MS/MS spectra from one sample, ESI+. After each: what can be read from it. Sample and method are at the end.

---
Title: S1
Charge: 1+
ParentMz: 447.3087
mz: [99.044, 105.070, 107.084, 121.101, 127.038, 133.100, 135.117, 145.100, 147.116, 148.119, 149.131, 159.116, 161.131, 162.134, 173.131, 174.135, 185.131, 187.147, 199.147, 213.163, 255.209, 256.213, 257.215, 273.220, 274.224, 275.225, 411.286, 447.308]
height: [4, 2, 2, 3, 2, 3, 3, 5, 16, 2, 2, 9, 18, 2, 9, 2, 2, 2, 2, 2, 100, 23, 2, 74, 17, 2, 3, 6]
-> Main product ions: 273.220 C19H29O+, 255.209 C19H27+, 161.131 C12H17+. Likely formula C27H42O5 ([M+H]+, ion C27H43O5+). tR 5.1 min.
Structure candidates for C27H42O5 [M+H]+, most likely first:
- CC1COC2(OC3CC4C5CCC6CC(O)CCC6(C)C5CCC4(C)C3C2C)C(O)C1=O, p=30%
- CC1C2C(CC3C4CCC5CC(O)CCC5(C)C4CCC32C)OC12CCC(C(=O)O)CO2 (in silico), p=4%
- not listed, p=66%

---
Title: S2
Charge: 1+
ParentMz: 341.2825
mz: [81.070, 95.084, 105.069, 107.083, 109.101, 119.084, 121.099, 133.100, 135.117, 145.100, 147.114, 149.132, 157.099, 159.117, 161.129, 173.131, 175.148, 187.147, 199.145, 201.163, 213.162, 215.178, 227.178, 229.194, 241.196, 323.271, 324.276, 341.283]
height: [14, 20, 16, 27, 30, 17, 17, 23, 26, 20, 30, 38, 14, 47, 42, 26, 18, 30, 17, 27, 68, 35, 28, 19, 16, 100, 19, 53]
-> Fragment formulas: 323.271 C24H35+, 213.162 C16H21+. Composition C24H37O+; not identified further. tR 5.1 min.

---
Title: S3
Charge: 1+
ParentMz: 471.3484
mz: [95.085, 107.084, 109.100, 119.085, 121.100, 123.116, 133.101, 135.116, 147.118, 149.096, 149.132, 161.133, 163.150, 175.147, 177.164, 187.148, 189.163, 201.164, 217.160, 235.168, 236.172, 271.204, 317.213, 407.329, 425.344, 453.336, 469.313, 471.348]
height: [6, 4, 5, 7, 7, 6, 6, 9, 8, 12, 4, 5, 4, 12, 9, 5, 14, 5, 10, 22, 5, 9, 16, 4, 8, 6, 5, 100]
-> Assigned ions: 317.213 C20H29O3+, 235.168 C15H23O2+, 189.163 C14H21+, 149.096 C10H13O+. [M+H]+, C30H46O4, CC1(C(=O)O)CCC2(C)CCC3(C)C(=CC(=O)C4C5(C)CCC(O)C(C)(C)C5CCC43C)C2C1, enoxolone [level 2] Could also be CC1(C(=O)O)CCC2(C)CCC3(C)C(=C2C1)CC(=O)C1C2(C)CCC(O)C(C)(C)C2CCC13C. tR 5.2 min.

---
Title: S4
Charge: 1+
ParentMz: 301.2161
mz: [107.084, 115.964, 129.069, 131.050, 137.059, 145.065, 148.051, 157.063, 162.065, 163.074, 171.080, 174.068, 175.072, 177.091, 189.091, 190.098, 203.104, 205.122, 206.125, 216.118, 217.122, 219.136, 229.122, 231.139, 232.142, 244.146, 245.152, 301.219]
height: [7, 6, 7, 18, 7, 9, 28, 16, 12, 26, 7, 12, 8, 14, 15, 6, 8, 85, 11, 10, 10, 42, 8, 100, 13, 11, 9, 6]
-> Main product ions: 231.139 C15H19O2+, 219.136 C14H19O2+, 205.122 C13H17O2+, 163.074 C10H11O2+, 157.063 C11H9O+, 131.050 C9H7O+. Composition C20H29O2+; not identified further. tR 5.3 min.
Structure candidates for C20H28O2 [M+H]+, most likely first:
- C=C(C)c1cc2c(c(OC)c1O)C1(C)CCCC(C)(C)C1C2, p=9%
- COc1c(C(C)C)cc2c(c1O)C1=C(CC2)C(C)(C)CCC1 (in silico), p=3%
- not listed, p=88%

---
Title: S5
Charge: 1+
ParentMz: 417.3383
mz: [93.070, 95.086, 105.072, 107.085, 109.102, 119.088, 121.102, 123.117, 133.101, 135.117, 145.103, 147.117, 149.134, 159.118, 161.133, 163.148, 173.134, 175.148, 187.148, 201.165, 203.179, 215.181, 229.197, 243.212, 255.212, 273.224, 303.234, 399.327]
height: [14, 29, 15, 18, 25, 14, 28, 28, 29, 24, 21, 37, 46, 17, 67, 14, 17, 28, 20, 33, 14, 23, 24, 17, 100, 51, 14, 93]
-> Peaks explained: 399.327 C27H43O2+, 273.224 C19H29O+, 255.212 C19H27+, 161.133 C12H17+, 149.134 C11H17+, 147.117 C11H15+. Composition C27H45O3+; not identified further. tR 5.4 min.
Structure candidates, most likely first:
- 3beta,7beta-Dihydroxy-5beta-cholestan-26-oic acid, CC(CCCC(C)C1CCC2C3C(O)CC4CC(O)CCC4(C)C3CCC12C)C(=O)O as [M+H-H2O]+, p=15%
- 3beta,12alpha-Dihydroxy-5beta-cholestan-26-oic acid, CC(CCCC(C)C1CCC2C3CCC4CC(O)CCC4(C)C3CC(O)C12C)C(=O)O as [M+H-H2O]+, p=5%
- 3-hydroxy-5-cholestenoic acid, CC(CCCC(C)C1CCC2C3CC=C4CC(O)CCC4(C)C3CCC12C)C(=O)O as [M+H]+, p=4%
- not listed, p=76%

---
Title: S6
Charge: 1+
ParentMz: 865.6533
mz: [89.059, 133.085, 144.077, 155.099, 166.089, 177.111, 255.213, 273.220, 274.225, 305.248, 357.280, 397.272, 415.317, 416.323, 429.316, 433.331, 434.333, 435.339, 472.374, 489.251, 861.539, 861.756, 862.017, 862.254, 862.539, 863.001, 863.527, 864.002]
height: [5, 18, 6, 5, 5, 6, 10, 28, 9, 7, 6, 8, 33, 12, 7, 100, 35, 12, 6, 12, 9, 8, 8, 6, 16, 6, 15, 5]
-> Assigned ions: 433.331 C27H45O4+, 415.317 C27H43O3+, 273.220 C19H29O+. Composition C54H89O8+; not identified further. tR 5.4 min.

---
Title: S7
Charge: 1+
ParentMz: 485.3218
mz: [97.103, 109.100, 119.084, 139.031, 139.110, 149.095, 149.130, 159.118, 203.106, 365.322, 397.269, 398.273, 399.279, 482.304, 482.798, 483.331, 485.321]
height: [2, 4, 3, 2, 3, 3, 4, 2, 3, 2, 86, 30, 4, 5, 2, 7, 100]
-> Likely formula C28H46O5 ([M+Na]+, ion C28H46NaO5+). tR 5.9 min.
Structure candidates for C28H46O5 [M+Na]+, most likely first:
- CCCC(=O)OC1CCC2(C)C(C1)CC(O)C1C2CCC2(C)C(C(C)CCC(=O)O)CCC12 (in silico), p=6%
- CC(CCC(=O)OCC=CCO)C1CCC2C3CCC4CC(O)CCC4(C)C3CC(O)C12C, p=4%
- CCCC(=O)OC1CCC2(C)C(CCC3C2CC(O)C2(C)C(C(C)CCC(=O)O)CCC32)C1 (in silico), p=4%
- not listed, p=86%

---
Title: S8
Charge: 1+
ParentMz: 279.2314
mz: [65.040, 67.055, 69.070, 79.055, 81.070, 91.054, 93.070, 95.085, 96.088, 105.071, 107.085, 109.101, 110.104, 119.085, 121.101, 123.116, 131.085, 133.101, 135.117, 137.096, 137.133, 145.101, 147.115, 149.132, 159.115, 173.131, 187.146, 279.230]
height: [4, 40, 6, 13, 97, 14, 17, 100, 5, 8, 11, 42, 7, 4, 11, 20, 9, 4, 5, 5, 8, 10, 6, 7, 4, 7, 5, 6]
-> Peaks explained: 95.085 C7H11+, 81.070 C6H9+. [M+H]+ of FA 18:3, C18H30O2; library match, given at the level the spectrum supports. The chain is known only by its carbons and double bonds. tR 6.1 min.

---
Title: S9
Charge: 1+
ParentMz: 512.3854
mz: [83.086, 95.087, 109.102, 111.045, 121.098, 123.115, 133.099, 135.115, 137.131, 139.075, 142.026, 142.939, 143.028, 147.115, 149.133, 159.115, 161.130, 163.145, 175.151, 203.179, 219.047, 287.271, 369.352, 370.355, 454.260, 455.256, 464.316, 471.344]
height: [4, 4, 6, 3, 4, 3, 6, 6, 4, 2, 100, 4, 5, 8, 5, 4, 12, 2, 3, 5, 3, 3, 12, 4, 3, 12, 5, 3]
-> Fragment formulas: 369.352 C27H45+, 161.130 C12H17+, 142.026 C2H9NO4P+. Likely formula C29H54NO4P ([M+H]+, ion C29H55NO4P+). tR 6.5 min.
Structure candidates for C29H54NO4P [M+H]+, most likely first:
- CC(C)CCCC(C)C1CCC2C3CCC4CC(OP(=O)(O)OCCN)CCC4(C)C3CCC12C (in silico), p=16%
- not listed, p=84%

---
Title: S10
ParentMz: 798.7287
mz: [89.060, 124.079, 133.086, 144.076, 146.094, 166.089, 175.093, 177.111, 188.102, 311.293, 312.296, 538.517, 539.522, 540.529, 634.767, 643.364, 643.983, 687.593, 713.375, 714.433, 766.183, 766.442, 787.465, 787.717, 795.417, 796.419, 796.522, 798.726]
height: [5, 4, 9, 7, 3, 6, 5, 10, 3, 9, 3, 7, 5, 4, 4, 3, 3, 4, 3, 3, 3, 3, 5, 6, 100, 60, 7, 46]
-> Unassigned. tR 6.6 min.

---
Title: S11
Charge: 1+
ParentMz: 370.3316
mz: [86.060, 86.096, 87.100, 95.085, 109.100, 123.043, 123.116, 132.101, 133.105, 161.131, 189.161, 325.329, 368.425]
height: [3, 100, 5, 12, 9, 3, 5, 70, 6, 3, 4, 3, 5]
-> Main product ions: 132.101 C6H14NO2+, 95.085 C7H11+, 86.096 C5H12N+. Likely formula C22H43NO3 ([M+H]+, ion C22H44NO3+). tR 6.9 min.
Structure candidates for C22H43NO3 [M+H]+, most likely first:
- Leu-C16:0, CCCCCCCCCCCCCCCC(=O)NC(CC(C)C)C(=O)O, p=30%
- N-Palmitoyl isoleucine, CCCCCCCCCCCCCCCC(=O)NC(C(=O)O)C(C)CC, p=9%
- not listed, p=61%

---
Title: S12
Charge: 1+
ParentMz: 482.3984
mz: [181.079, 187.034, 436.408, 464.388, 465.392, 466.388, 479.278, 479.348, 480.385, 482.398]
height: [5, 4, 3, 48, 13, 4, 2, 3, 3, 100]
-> Best formula C32H51NO2 as [M+H]+; not identified further. tR 6.9 min.

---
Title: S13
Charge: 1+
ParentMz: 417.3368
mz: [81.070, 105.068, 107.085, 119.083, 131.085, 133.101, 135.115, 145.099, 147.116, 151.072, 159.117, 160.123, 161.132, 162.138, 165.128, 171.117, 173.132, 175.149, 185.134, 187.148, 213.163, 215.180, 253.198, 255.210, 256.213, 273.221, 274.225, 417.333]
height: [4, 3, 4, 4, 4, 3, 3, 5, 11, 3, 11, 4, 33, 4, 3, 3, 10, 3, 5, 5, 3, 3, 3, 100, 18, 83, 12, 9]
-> Fragment formulas: 273.221 C19H29O+, 255.210 C19H27+, 173.132 C13H17+, 161.132 C12H17+, 159.117 C12H15+, 147.116 C11H15+. C27H44O3, [M+H]+: Tigogenin or an isomer (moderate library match). CC1CCC2(OC1)OC1CC3C4CCC5CC(O)CCC5(C)C4CCC3(C)C1C2C. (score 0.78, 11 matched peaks). tR 7.0 min.

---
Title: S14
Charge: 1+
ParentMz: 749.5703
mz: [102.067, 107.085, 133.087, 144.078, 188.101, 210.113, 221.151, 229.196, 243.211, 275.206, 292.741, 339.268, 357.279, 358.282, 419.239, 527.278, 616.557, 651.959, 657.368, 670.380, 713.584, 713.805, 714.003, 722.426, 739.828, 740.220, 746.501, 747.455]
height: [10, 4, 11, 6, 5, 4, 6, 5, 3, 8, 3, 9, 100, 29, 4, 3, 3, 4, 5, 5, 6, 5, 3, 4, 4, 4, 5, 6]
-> Peaks explained: 357.279 C24H37O2+, 339.268 C24H35O+. Composition C48H77O6+; not identified further. Likely class: Steroids and steroid derivatives. tR 7.2 min.

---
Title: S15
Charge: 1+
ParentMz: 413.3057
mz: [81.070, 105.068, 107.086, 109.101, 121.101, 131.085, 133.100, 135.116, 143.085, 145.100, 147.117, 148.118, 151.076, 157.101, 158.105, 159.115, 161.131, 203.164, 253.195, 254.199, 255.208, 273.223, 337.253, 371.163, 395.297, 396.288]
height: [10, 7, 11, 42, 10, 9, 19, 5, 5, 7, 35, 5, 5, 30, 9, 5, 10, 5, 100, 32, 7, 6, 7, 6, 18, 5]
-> Main product ions: 253.195 C19H25+, 109.101 C8H13+. Composition C27H41O3+; not identified further. Likely class: Steroids and steroid derivatives. tR 7.4 min.

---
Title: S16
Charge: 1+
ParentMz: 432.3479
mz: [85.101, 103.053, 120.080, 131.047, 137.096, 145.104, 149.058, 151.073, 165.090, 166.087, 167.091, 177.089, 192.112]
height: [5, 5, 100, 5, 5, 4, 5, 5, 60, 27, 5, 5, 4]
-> Main product ions: 166.087 C9H12NO2+, 120.080 C8H10N+, 85.101 C6H13+. [M+H]+ of C27H45NO3; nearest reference CCCCCCCCCCCCCCCCCC(=O)NC(Cc1ccccc1)C(=O)O, or a close isomer. Branching and double-bond position are not determined by this spectrum. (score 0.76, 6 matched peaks). tR 7.5 min.

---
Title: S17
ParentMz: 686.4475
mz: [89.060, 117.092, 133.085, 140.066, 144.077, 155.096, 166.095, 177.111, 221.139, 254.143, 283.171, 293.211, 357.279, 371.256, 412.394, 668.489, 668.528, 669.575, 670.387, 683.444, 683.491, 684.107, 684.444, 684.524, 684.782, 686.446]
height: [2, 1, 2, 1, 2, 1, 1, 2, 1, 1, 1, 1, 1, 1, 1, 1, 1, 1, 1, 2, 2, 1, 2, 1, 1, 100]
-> No confident match or formula. tR 7.6 min.

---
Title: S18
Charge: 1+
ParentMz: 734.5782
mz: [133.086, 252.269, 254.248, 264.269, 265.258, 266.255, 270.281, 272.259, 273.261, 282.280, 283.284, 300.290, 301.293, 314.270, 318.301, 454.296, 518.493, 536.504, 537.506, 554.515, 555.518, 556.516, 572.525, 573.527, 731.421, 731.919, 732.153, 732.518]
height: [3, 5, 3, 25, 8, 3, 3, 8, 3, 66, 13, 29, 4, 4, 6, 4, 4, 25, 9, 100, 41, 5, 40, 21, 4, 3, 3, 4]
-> Fragment formulas: 554.515 C34H68NO4+, 282.280 C18H36NO+. Likely formula C40H79NO10 ([M+H]+, ion C40H80NO10+). tR 8.1 min.

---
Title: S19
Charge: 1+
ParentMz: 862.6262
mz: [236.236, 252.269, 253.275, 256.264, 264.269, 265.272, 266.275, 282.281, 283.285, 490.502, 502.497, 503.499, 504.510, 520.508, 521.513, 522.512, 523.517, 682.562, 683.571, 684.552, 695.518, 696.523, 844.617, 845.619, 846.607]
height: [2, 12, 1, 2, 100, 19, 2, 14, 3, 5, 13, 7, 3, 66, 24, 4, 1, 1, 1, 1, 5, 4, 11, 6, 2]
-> Characteristic ions: 264.269 d18:1 sphingoid base. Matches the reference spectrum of Hex2Cer 18:1;O2/16:0: C46H87NO13, ion [M+H]+. Double-bond positions are not determined. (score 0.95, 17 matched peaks). tR 8.3 min.

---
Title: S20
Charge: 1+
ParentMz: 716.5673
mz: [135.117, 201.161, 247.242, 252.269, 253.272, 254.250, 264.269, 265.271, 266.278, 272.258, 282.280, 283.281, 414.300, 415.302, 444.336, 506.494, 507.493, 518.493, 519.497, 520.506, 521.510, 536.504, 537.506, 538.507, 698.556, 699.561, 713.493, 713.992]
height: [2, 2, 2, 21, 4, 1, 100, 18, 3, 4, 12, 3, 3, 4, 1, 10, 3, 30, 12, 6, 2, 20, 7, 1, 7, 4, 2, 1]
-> Likely formula C40H77NO9 ([M+H]+, ion C40H78NO9+). Likely class: Sphingolipids. tR 8.5 min.

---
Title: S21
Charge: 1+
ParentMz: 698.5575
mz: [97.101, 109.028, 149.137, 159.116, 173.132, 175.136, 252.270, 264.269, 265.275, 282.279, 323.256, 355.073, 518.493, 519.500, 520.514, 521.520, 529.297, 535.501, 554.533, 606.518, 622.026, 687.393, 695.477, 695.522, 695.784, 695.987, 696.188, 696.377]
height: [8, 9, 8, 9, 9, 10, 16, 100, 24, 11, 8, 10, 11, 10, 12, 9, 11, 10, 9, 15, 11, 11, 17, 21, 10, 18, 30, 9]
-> Main product ions: 282.279 C18H36NO+, 264.269 C18H34N+, 252.270 C17H34N+. Level 3: HexCer 18:1;O2/16:1 | C40H75NO8 | [M+H]+. tR 8.5 min.

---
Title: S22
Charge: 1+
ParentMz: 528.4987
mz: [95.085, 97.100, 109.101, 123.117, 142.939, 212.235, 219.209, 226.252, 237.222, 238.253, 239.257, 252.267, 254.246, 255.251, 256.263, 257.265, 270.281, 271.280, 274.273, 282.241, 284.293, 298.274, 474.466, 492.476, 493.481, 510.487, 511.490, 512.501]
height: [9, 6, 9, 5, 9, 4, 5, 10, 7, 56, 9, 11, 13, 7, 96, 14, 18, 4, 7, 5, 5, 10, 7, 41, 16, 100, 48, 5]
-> Fragment formulas: 510.487 C32H64NO3+, 256.263 C16H34NO+, 238.253 C16H32N+. Likely formula C32H65NO4 ([M+H]+, ion C32H66NO4+). tR 8.5 min.
